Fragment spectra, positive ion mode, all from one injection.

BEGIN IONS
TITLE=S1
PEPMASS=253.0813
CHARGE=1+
70.0651 2 C4H8N+
72.0805 3
84.0806 6 C5H10N+
91.0541 2 C7H7+
106.0649 3 C7H8N+
116.0493 2 C8H6N+
118.0649 38 C8H8N+
120.0807 18 C8H10N+
132.0475 5
134.0602 4 C8H8NO+
136.0624 2
136.0753 5 C8H10NO+
137.0454 15
144.0441 26 C9H6NO+
146.0601 2 C9H8NO+
149.0708 20 C8H9N2O+
150.0548 2 C8H8NO2+
161.0707 35 C9H9N2O+ loss of C2H4O4
163.0498 11 C8H7N2O2+ loss of C3H6O3
172.0390 17 C10H6NO2+ loss of CH7NO3
176.0369 3
180.0520 2
182.0807 3 C9H12NO3+ loss of C2HNO2
193.0609 16 C9H9N2O3+ loss of C2H4O2
207.0760 26 C10H11N2O3+ loss of CH2O2
208.0596 6 C10H10NO4+ loss of CH3NO
235.0719 3 C11H11N2O4+ loss of H2O
253.0815 100 C11H13N2O5+ (precursor)
END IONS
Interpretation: Likely formula C11H12N2O5 ([M+H]+, ion C11H13N2O5+). Elutes at 64 s.
Candidates for C11H12N2O5 [M+H]+, with the chance of each: 2-[(2-aminobenzoyl)amino]butanedioic acid, Nc1ccccc1C(=O)NC(CC(=O)O)C(=O)O, p=0.10; none of these, p=0.90

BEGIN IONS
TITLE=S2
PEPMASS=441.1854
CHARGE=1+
58.9504 4
67.9316 5
96.0443 8 C5H6NO+
98.0602 6 C5H8NO+
120.0808 79 C8H10N+
126.0549 17 C6H8NO2+
138.0549 100 C7H8NO2+
138.1349 6
144.0656 21 C6H10NO3+
166.0863 35 C9H12NO2+
168.0656 23 C8H10NO3+
186.0764 26 C8H12NO4+
276.1071 42 C11H18NO7+
321.0069 7
388.3273 6
425.0001 6
END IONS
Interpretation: Likely formula C20H28N2O9 ([M+H]+, ion C20H29N2O9+). Elutes at 98 s.

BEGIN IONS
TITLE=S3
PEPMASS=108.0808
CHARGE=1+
65.0386 1 C5H5+ loss of C2H5N
80.0493 3 C5H6N+ loss of C2H4
91.0541 26 C7H7+ loss of NH3
93.0572 16 C6H7N+•
108.0806 100 C7H10N+ (precursor)
END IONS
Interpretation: Likely formula C7H9N ([M+H]+, ion C7H10N+). Class: Benzene and substituted derivatives. Elutes at 126 s.
Candidates for C7H9N [M+H]+, with the chance of each: o-Toluidine, Cc1ccccc1N, p=0.17; 4-Methylaniline, Cc1ccc(N)cc1, p=0.13; none of these, p=0.70

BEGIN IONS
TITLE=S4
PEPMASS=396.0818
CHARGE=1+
53.0387 6 C4H5+
55.0180 28 C3H3O+
57.0337 26 C3H5O+
61.0285 11 C2H5O2+
62.9998 9 C2H4Cl+
73.0283 30 C3H5O2+
81.0334 14 C5H5O+
84.0806 12
85.0284 14 C4H5O2+
90.9944 17 C3H4ClO+
97.0283 12 C5H5O2+
99.0439 6 C5H7O2+
102.9943 8 C4H4ClO+
109.0051 5 C3H6ClO2+
109.0282 5 C6H5O2+
117.0103 6 C5H6ClO+
117.1023 4
118.9894 44 C4H4ClO2+
127.0390 11 C6H7O3+
133.0050 12 C5H6ClO2+
145.0052 25 C6H6ClO2+
163.0153 43 C6H8ClO3+
181.0260 100 C6H10ClO4+
198.0529 25 C6H13ClNO4+
204.7596 5
216.0642 8
263.0882 5
330.9846 5
END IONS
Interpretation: Ion formula C12H24Cl2NO9+; adduct and structure open. Class: Organooxygen compounds. Elutes at 166 s.

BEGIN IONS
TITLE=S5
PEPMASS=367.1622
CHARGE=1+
70.0652 11 C4H8N+
84.0806 12 C5H10N+
86.0962 9 C5H12N+
91.0693 5
110.0713 5
120.0806 11 C8H10N+
136.0757 5 C8H10NO+
147.0915 76 C9H11N2+
281.1491 100 C14H21N2O4+ loss of C2H7KO
324.1546 7
350.1347 33 C16H25KNO5+ loss of NH3
END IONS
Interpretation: Ion formula C16H28KN2O5+; adduct and structure open. Another ion of the same compound would help confirm this. Elutes at 214 s.

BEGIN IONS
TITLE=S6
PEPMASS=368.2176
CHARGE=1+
67.0543 3 C5H7+
70.0650 5 C4H8N+
83.0602 9 C4H7N2+
84.0806 8 C5H10N+
93.0445 5 C5H5N2+
95.0603 15 C5H7N2+
110.0712 63 C5H8N3+
112.0868 3 C5H10N3+
130.0860 3 C6H12NO2+
156.0760 10 C6H10N3O2+
305.1883 3
322.2117 17 C17H28N3O3+ loss of CH2O2
323.1967 5 C17H27N2O4+ loss of CH3NO
368.2171 100 C18H30N3O5+ (precursor)
END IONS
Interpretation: Likely formula C18H29N3O5 ([M+H]+, ion C18H30N3O5+). Class: Carboxylic acids and derivatives. Elutes at 217 s.

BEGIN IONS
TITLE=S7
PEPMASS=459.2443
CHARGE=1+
55.0545 10 C4H7+
56.0497 11 C3H6N+
70.0651 37 C4H8N+
72.0807 100 C4H10N+
74.0600 76 C3H8NO+
84.0441 4 C4H6NO+
84.0807 11 C5H10N+
86.0960 13 C5H12N+
110.0712 9 C5H8N3+
116.0704 17 C5H10NO2+
126.0550 19 C6H8NO2+
129.1025 5 C6H13N2O+
139.0864 7 C7H11N2O+
163.0867 4 C9H11N2O+
167.0813 21 C8H11N2O2+
173.1284 8 C8H17N2O2+
209.0920 30 C10H13N2O3+
227.1028 32 C10H15N2O4+
245.1132 16 C10H17N2O5+
280.1643 4 C14H22N3O3+
298.1758 14 C14H24N3O4+
316.1866 9 C14H26N3O5+
326.1704 28 C15H24N3O5+
344.1794 13
END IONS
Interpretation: Likely formula C20H34N4O8 ([M+H]+, ion C20H35N4O8+). Elutes at 228 s.
Candidates for C20H34N4O8 [M+H]+, with the chance of each: CC(=O)NC(C(=O)NC(C(=O)NC(C(=O)N1CCCC1C(=O)O)C(C)C)C(C)O)C(C)O (in silico), p=0.18; none of these, p=0.82

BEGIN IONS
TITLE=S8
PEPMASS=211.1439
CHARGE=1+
55.0544 5 C4H7+
67.0543 13 C5H7+
69.0699 15 C5H9+
71.0492 5 C4H7O+
79.0540 5 C6H7+
81.0697 6 C6H9+
82.0650 33 C5H8N+
83.0855 5 C6H11+
84.0807 100 C5H10N+
91.0543 7 C7H7+
93.0698 5 C7H9+
94.0652 8 C6H8N+
95.0490 7 C6H7O+
97.0646 5 C6H9O+
105.0698 6 C8H9+
107.0858 5 C8H11+
119.0858 7 C9H11+ loss of C2H8N2O2
130.0861 24 C6H12NO2+ loss of C5H7N
133.1012 11 C10H13+ loss of CH6N2O2
147.1167 7
148.1119 73 C10H14N+ loss of CH5NO2
165.1270 5
166.1226 17 C10H16NO+ loss of CH3NO
193.1226 6
211.1443 91 C11H19N2O2+ (precursor)
END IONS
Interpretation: Ion formula C11H19N2O2+; adduct and structure open. Class: Carboxylic acids and derivatives. Elutes at 228 s.

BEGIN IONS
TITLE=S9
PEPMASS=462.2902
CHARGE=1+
57.0337 19 C3H5O+
70.0650 17
72.0807 10
84.0809 8
86.0963 11
87.0439 10 C4H7O2+
89.0595 100 C4H9O2+
101.0596 22 C5H9O2+
106.0646 4
107.0700 9 C4H11O3+
133.0858 66 C6H13O3+
145.0855 21 C7H13O3+
163.0963 4 C7H15O4+
177.1122 12 C8H17O4+
187.1442 4
189.1118 10 C9H17O4+
195.1228 8 C8H19O5+
207.1228 5 C9H19O5+
239.1474 5
445.2625 46 C19H41O11+ loss of NH3
END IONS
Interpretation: Likely formula C19H40O11 ([M+NH4]+, ion C19H44NO11+). Class: Glycerolipids. Elutes at 231 s.
Candidates for C19H40O11 [M+NH4]+, with the chance of each: OCCOCCOCCOCCOCC(O)COCCOCCOCCOCCO (in silico), p=0.06; OCCOCCOCCOCCOCCOCC(O)COCCOCCOCCO (in silico), p=0.05; none of these, p=0.89

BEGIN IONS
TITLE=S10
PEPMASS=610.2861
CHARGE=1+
56.0496 4 C3H6N+
70.0650 26 C4H8N+
72.0807 5 C4H10N+
84.0807 100 C5H10N+
86.0964 8 C5H12N+
110.0711 6 C5H8N3+
116.0704 14 C5H10NO2+
119.0725 11 C8H9N+•
129.1021 74 C6H13N2O+
134.0598 6 C8H8NO+
135.0676 5
252.1017 4 C16H14NO2+
269.1279 23 C16H17N2O2+
311.1392 12 C18H19N2O3+
467.2291 11 C25H31N4O5+
477.2141 7
495.2233 23 C26H31N4O6+
610.2856 51 C31H40N5O8+ (precursor)
END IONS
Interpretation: Likely formula C31H39N5O8 ([M+H]+, ion C31H40N5O8+). Class: Carboxylic acids and derivatives. Elutes at 240 s.

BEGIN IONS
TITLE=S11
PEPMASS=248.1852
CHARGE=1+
67.0541 10 C5H7+
79.0540 11 C6H7+
93.0692 7 C7H9+
95.0607 7
107.0854 6 C8H11+
133.1009 15 C10H13+
135.1168 100 C10H15+
156.0656 38
160.0422 7
177.1266 9 C12H17O+ loss of H9NO3
195.1385 17 C12H19O2+ loss of 2 H2O + NH3
202.0528 15
END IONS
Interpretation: Likely formula C12H22O4 ([M+NH4]+, ion C12H26NO4+). Elutes at 245 s.
Candidates for C12H22O4 [M+NH4]+, with the chance of each: Dodecanedioic acid, O=C(O)CCCCCCCCCCC(=O)O, p=0.13; none of these, p=0.87

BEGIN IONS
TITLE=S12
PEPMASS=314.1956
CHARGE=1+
55.0542 3 C4H7+
70.0651 36 C4H8N+
71.0490 9 C4H7O+
79.0543 5 C6H7+
81.0698 5 C6H9+
84.0806 4 C5H10N+
93.0691 3 C7H9+
95.0857 4 C7H11+
140.0699 4 C7H10NO2+
147.0284 3 C5H7O5+
164.1547 4
174.0901 3
176.8252 3
205.0154 3
224.0193 4
236.1641 6 C14H22NO2+ loss of C2H6O3
245.0460 7
254.1745 40 C14H24NO3+ loss of C2H4O2
279.1250 5
296.1849 9 C16H26NO4+ loss of H2O
314.1956 100 C16H28NO5+ (precursor)
END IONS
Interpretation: Ion formula C16H28NO5+; adduct and structure open. Elutes at 255 s.

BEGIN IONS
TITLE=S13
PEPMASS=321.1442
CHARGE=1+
67.0543 12 C5H7+
69.0700 21 C5H9+
79.0544 17 C6H7+
81.0697 26 C6H9+
86.0963 43 C5H12N+
91.0544 10 C7H7+
93.0696 29 C7H9+
95.0493 14 C6H7O+
95.0854 13 C7H11+
105.0699 18 C8H9+
107.0854 12 C8H11+
109.0647 16 C7H9O+
109.1014 15 C8H13+
111.0807 14 C7H11O+
121.1014 19 C9H13+
133.1014 10 C10H13+
146.0606 20 C9H8NO+
162.0548 100 C9H8NO2+
180.1021 22 C10H14NO2+
215.0818 13 C12H11N2O2+
243.1131 21 C14H15N2O2+ loss of C2H6O3
257.1292 18 C15H17N2O2+ loss of CH2O2 + H2O
258.1123 24 C15H16NO3+ loss of CH5NO2
275.1131 12
275.1398 36 C15H19N2O3+ loss of CH2O2
285.1228 89 C16H17N2O3+ loss of 2 H2O
303.1331 39 C16H19N2O4+ loss of H2O
304.1162 14
END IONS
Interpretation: Likely formula C16H20N2O5 ([M+H]+, ion C16H21N2O5+). Elutes at 269 s.

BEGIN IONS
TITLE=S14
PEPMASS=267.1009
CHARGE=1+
55.0544 7 C4H7+
67.0542 6 C5H7+
79.0541 11 C6H7+
81.0697 11 C6H9+
91.0541 8 C7H7+
91.0699 8
93.0698 14 C7H9+
95.0853 10
97.0648 5 C6H9O+
99.0437 6 C5H7O2+
105.0698 5 C8H9+
107.0489 15 C7H7O+
107.0853 7
109.0647 5 C7H9O+
119.0853 7 C9H11+
121.1012 5
123.1168 5
133.1010 8
173.0596 6 C11H9O2+ loss of C6H6O
179.0851 6 C14H11+ loss of C3H4O3
197.0961 5 C14H13O+ loss of C3H2O2
207.0805 14 C15H11O+ loss of C2H4O2
221.0953 12 C16H13O+ loss of CH2O2
225.0903 17 C15H13O2+ loss of C2H2O
249.0898 23 C17H13O2+ loss of H2O
249.1477 10
249.1849 6
267.1002 100 C17H15O3+ (precursor)
END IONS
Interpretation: Ion formula C17H15O3+; adduct and structure open. Elutes at 270 s.

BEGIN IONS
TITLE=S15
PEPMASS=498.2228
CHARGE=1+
69.0699 15 C5H9+
70.0650 29 C4H8N+
72.0806 20 C4H10N+
84.0806 7 C5H10N+
86.0963 100 C5H12N+
98.8909 4
110.0707 7 C5H8N3+
116.0706 8 C5H10NO2+
119.0728 43 C8H9N+•
125.9727 6
134.0594 11 C8H8NO+
135.0677 13 C8H9NO+•
143.1176 6 C7H15N2O+
170.0827 4
180.0665 6
229.1542 13 C11H21N2O3+
252.1012 13 C16H14NO2+
254.1168 11 C16H16NO2+
269.1278 59 C16H17N2O2+
270.1810 10 C13H24N3O3+
311.1382 22 C18H19N2O3+
315.1324 18 C17H19N2O4+
331.8847 5
339.1350 6 C19H19N2O4+
357.1422 23
385.1383 80 C20H21N2O6+
470.2293 8 C25H32N3O6+ loss of CO
498.2157 21
END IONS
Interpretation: Likely formula C26H31N3O7 ([M+H]+, ion C26H32N3O7+). Class: Carboxylic acids and derivatives. Elutes at 271 s.
Candidates for C26H31N3O7 [M+H]+, with the chance of each: CC(=O)NC1Cc2ccc(O)c(c2)Oc2ccc(cc2)CC(C(=O)O)NC(=O)C(CC(C)C)NC1=O (in silico), p=0.07; CCC(C)C1NC(=O)C(NC(C)=O)Cc2ccc(O)c(c2)Oc2ccc(cc2)CC(C(=O)O)NC1=O (in silico), p=0.03; none of these, p=0.90

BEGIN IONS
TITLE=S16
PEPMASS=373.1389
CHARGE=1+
55.0545 8 C4H7+
67.0542 12 C5H7+
79.0540 6 C6H7+
81.0697 13 C6H9+
82.0651 10 C5H8N+
84.0807 70 C5H10N+
86.0963 7 C5H12N+
95.0851 8 C7H11+
107.0853 6 C8H11+
108.0806 13 C7H10N+
109.0644 5 C7H9O+
109.1012 8 C8H13+
128.0707 7 C6H10NO2+
130.0861 7 C6H12NO2+
150.0909 6 C9H12NO+
166.0861 7 C9H12NO2+
168.1013 19 C9H14NO2+
174.0549 11 C10H8NO2+
187.0390 11 C11H7O3+
202.0502 10 C11H8NO3+
204.0659 9 C11H10NO3+
240.1015 30 C15H14NO2+
268.0961 100 C16H14NO3+
293.1852 8
327.1319 7
331.1280 62 C17H19N2O5+ loss of C2H2O
355.1276 11 C19H19N2O5+ loss of H2O
373.1382 69 C19H21N2O6+ (precursor)
END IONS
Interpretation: Ion formula probably C19H21N2O6+. Elutes at 273 s.

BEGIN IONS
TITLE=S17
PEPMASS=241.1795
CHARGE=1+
55.0544 49
67.0542 86 C5H7+
69.0700 42 C5H9+
71.0491 26 C4H7O+
79.0541 49 C6H7+
81.0698 78 C6H9+
83.0854 14 C6H11+
93.0698 80 C7H9+
95.0855 100 C7H11+
97.0646 21 C6H9O+
105.0697 15 C8H9+
107.0854 59 C8H11+
109.1012 42 C8H13+
113.0594 22
119.0855 21 C9H11+
121.1010 72 C9H13+
122.0681 20
131.0854 19 C10H11+
135.0804 16
135.1167 26 C10H15+
145.1008 19 C11H13+ loss of C3H12O3
163.1480 21 C12H19+ loss of C2H6O3
177.1634 57 C13H21+ loss of CH2O2 + H2O
187.1483 57 C14H19+ loss of 3 H2O
195.1745 18
205.1585 38 C14H21O+ loss of 2 H2O
223.1687 81 C14H23O2+ loss of H2O
241.1788 41 C14H25O3+ (precursor)
END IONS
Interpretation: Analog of ilicic acid (C=C(C(=O)O)C1CCC2(C)CCCC(C)(O)C2C1); mass difference -12.0000, -C. Formula C14H24O3, [M+H]+. The formula is firmer than the structure. Elutes at 273 s.

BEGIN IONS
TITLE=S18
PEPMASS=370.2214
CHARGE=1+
67.0542 8 C5H7+
79.0542 6 C6H7+
81.0698 11 C6H9+
89.0598 4 C4H9O2+
91.0538 4 C7H7+
93.0699 8 C7H9+
95.0490 5 C6H7O+
95.0855 8 C7H11+
105.0697 13 C8H9+
107.0853 5 C8H11+
109.1010 19 C8H13+
119.0856 11 C9H11+
133.1011 6 C10H13+
137.0968 4 C9H13O+
153.0905 10 C9H13O2+
271.1688 27 C18H23O2+ loss of CH9NO4
289.1795 11 C18H25O3+ loss of CH7NO3
307.1903 9 C18H27O4+ loss of CH5NO2
317.1737 7 C19H25O4+ loss of 2 H2O + NH3
335.1846 100 C19H27O5+ loss of H2O + NH3
END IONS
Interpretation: Likely formula C19H28O6 ([M+NH4]+, ion C19H32NO6+). Elutes at 276 s.

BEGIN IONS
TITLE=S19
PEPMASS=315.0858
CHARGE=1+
67.0545 13 C5H7+
69.0700 9 C5H9+
79.0545 10 C6H7+
81.0700 14 C6H9+
93.0700 15 C7H9+
97.0650 9 C6H9O+
97.1014 7
105.0704 11 C8H9+
107.0494 10 C7H7O+
107.0856 7
112.0758 13
119.0493 9 C8H7O+
119.0860 9 C9H11+
121.1012 14
123.0443 11 C7H7O2+
133.0647 22 C9H9O+
133.1014 7
139.1116 11
140.0706 25
153.0188 11 C7H5O4+
203.1274 21
251.0694 19 C16H11O3+ loss of CH2O2 + H2O
259.1909 8
269.0811 13 C16H13O4+ loss of CH2O2
282.0519 82 C16H10O5+•
297.0755 85 C17H13O5+ loss of H2O
297.1855 9
315.0857 100 C17H15O6+ (precursor)
END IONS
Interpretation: Ion formula C17H15O6+; adduct and structure open. Elutes at 283 s.

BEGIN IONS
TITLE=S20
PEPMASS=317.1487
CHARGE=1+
81.0700 5 C6H9+
91.0543 5 C7H7+
94.0650 25 C6H8N+
95.0853 4 C7H11+
106.0649 15 C7H8N+
136.0759 8 C8H10NO+
148.0755 46 C9H10NO+
154.0860 15 C8H12NO2+
166.0861 100 C9H12NO2+
299.1384 11 C17H19N2O3+ loss of H2O
317.1490 6 C17H21N2O4+ (precursor)
END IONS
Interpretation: Likely formula C17H20N2O4 ([M+H]+, ion C17H21N2O4+). Elutes at 294 s.

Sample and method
Organism: Mus musculus
Acquired on: Q Exactive
Run details: extract: 70% methanol; material: cecum
Study: BAAT knockout mouse metabolome
Tags: Mouse, bile acid, BAAT
MassIVE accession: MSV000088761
